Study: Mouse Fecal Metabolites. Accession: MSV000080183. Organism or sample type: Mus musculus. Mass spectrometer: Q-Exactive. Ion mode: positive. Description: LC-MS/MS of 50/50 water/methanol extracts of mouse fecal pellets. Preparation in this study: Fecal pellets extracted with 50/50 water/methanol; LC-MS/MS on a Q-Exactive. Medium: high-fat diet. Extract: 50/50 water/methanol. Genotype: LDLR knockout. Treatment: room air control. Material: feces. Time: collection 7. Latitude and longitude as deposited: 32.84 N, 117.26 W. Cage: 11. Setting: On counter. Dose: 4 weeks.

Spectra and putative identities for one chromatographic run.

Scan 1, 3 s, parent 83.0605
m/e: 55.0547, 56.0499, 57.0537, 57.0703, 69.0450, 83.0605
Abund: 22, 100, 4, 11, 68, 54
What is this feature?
Ion C4H7N2+, likely [M+H]+ of C4H6N2; structure open. (p = 0.92).
Peak assignments: m/z 56.0499 C3H6N+ (loss of HCN); m/z 69.0450 C3H5N2+ (loss of CH2); m/z 83.0605 C4H7N2+ precursor

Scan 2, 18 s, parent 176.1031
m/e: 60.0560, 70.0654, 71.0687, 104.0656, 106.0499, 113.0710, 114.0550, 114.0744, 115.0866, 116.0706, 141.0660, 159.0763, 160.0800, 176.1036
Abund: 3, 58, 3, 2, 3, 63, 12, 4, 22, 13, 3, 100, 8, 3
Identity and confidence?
[M+H]+, C6H13N3O3, NC(=O)NCCCC(N)C(=O)O, Citrulline [level 2].
Peak assignments: m/z 70.0654 C4H8N+ (loss of C2H6N2O3); m/z 113.0710 C5H9N2O+ (loss of CH5NO2); m/z 114.0550 C5H8NO2+ (loss of CH6N2O); m/z 115.0866 C5H11N2O+ (loss of CH3NO2); m/z 116.0706 C5H10NO2+ (loss of CH4N2O); m/z 141.0660 C6H9N2O2+ (loss of H2O + NH3); m/z 159.0763 C6H11N2O3+ (loss of NH3); m/z 176.1036 C6H14N3O3+ precursor

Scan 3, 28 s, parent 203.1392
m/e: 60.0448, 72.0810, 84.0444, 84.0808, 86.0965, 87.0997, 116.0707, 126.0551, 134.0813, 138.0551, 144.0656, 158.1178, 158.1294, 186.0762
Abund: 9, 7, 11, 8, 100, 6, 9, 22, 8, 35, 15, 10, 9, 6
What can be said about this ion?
Ion C9H19N2O3+, likely [M+H]+ of C9H18N2O3; structure open. (p = 0.97).
Peak assignments: m/z 60.0448 C2H6NO+ (loss of C7H13NO2); m/z 72.0810 C4H10N+ (loss of C5H9NO3); m/z 84.0444 C4H6NO+ (loss of C5H13NO2); m/z 84.0808 C5H10N+ (loss of C4H9NO3); m/z 86.0965 C5H12N+ (loss of C4H7NO3); m/z 116.0707 C5H10NO2+ (loss of C4H9NO); m/z 126.0551 C6H8NO2+ (loss of C3H11NO); m/z 134.0813 C5H12NO3+ (loss of C4H7N); m/z 144.0656 C6H10NO3+ (loss of C3H9N); m/z 158.1178 C8H16NO2+ (loss of CH3NO)

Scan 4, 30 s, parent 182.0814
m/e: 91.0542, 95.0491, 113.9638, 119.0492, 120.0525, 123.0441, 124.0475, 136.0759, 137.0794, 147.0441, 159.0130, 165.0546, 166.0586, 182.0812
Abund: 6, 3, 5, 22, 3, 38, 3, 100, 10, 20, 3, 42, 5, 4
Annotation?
C9H11NO3, seen as [M+H]+. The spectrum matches Tyrosine, NC(Cc1ccc(O)cc1)C(=O)O (MSI level 2).
Peak assignments: m/z 91.0542 C7H7+ (loss of C2H5NO3); m/z 95.0491 C6H7O+ (loss of C3H5NO2); m/z 119.0492 C8H7O+ (loss of CH5NO2); m/z 123.0441 C7H7O2+ (loss of C2H5NO); m/z 136.0759 C8H10NO+ (loss of CH2O2); m/z 147.0441 C9H7O2+ (loss of H2O + NH3); m/z 165.0546 C9H9O3+ (loss of NH3); m/z 182.0812 C9H12NO3+ precursor

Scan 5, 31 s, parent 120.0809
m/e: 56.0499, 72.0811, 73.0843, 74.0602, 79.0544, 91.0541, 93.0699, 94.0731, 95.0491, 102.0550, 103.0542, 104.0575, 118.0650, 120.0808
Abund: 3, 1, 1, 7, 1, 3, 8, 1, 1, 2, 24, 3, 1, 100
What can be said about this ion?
The ion is C8H10N+. May be an in-source fragment. (p = 1.00).
Peak assignments: m/z 56.0499 C3H6N+ (loss of C5H4); m/z 91.0541 C7H7+ (loss of CH3N); m/z 93.0699 C7H9+ (loss of HCN); m/z 103.0542 C8H7+ (loss of NH3); m/z 120.0808 C8H10N+ precursor

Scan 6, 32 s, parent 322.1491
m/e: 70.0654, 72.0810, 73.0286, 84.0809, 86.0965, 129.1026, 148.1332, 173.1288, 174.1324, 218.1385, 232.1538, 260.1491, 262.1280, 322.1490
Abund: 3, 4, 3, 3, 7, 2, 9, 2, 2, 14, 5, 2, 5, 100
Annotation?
Ion C13H24NO8+, likely [M]+ of C13H24NO8; structure open. (p = 0.79).
Peak assignments: m/z 70.0654 C4H8N+; m/z 72.0810 C4H10N+; m/z 73.0286 C3H5O2+; m/z 84.0809 C5H10N+; m/z 86.0965 C5H12N+; m/z 148.1332 C7H18NO2+ (loss of C6H6O6); m/z 218.1385 C10H20NO4+ (loss of C3H4O4); m/z 232.1538 C11H22NO4+ (loss of C2H2O4); m/z 260.1491 C12H22NO5+ (loss of CH2O3); m/z 262.1280 C11H20NO6+ (loss of C2H4O2); m/z 322.1490 C13H24NO8+ precursor
Chance of each structure for C13H24NO8 [M]+: C[N+](C)(C)CCOCCOC(=O)CC(O)(CC(=O)O)C(=O)O (in silico) 15%; none of these 85%

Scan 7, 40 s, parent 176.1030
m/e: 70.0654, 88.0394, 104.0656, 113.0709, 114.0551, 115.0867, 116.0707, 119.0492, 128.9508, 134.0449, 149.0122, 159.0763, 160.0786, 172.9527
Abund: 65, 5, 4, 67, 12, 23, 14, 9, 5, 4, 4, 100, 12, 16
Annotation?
[M+H]+, C6H13N3O3, N(CCCC(N)C(=O)O)C(N)=O, Citrulline [level 2].
Peak assignments: m/z 70.0654 C4H8N+ (loss of C2H6N2O3); m/z 113.0709 C5H9N2O+ (loss of CH5NO2); m/z 114.0551 C5H8NO2+ (loss of CH6N2O); m/z 115.0867 C5H11N2O+ (loss of CH3NO2); m/z 116.0707 C5H10NO2+ (loss of CH4N2O); m/z 159.0763 C6H11N2O3+ (loss of NH3)

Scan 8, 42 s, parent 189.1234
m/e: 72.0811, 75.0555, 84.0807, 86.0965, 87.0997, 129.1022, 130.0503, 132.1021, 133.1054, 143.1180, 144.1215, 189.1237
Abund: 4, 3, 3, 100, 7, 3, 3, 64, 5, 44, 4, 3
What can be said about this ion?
Ion C8H17N2O3+, likely [M+H]+ of C8H16N2O3; structure open. (p = 0.96).
Peak assignments: m/z 86.0965 C5H12N+ (loss of C3H5NO3); m/z 132.1021 C6H14NO2+ (loss of C2H3NO); m/z 143.1180 C7H15N2O+ (loss of CH2O2); m/z 189.1237 C8H17N2O3+ precursor
Chance of each structure for C8H16N2O3 [M+H]+: Gly-Ile, CCC(C)C(NC(=O)CN)C(=O)O 15%; Gly-Leu, CC(C)CC(NC(=O)CN)C(=O)O 12%; none of these 73%
